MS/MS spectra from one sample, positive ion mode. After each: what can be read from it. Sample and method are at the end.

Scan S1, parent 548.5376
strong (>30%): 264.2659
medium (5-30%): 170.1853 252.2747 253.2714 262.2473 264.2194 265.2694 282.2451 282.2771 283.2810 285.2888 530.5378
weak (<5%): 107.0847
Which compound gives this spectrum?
[M+H-H2O]+ of Cer 18:1;O2/18:0, C36H71NO3 (rule-based lipid annotation). Retention time: 9.8 min.

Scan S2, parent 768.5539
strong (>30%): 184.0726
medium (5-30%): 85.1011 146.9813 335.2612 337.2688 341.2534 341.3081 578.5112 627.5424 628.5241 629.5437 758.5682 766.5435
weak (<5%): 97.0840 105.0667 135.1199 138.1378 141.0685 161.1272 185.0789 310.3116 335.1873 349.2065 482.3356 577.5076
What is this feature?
Ion formula C43H79NO8P+; adduct and structure open. Confidence 0.99. Retention time: 8.2 min.

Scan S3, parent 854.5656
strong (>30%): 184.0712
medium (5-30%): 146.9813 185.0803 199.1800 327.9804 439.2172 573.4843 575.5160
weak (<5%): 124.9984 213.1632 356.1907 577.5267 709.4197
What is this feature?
Ion formula C50H81NO8P+; adduct and structure open. Confidence 1.00. Retention time: 8.3 min.

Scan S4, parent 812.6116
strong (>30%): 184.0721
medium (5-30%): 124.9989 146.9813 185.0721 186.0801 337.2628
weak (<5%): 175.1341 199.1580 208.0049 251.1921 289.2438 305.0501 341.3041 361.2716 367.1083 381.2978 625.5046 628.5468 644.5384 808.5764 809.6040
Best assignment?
[M+H]+ of PC 38:3, C46H86NO8P. Confidence 1.00. Retention time: 10.3 min.

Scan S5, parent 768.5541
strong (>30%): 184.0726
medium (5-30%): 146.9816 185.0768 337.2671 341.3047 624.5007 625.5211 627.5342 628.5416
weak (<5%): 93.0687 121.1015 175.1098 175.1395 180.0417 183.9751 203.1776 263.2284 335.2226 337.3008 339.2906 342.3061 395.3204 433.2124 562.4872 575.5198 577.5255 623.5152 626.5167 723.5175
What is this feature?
Ion formula C43H79NO8P+; adduct and structure open. Class: Glycerophospholipids. Confidence 0.99. Retention time: 8.8 min.

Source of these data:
Mass spectrometer: maXis
Run type: blank
Method: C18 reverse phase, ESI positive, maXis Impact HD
Project: Antibiotic Mice All Tissue
Tags: Antibiotics, Bile Acids, Mice tissue
Accession: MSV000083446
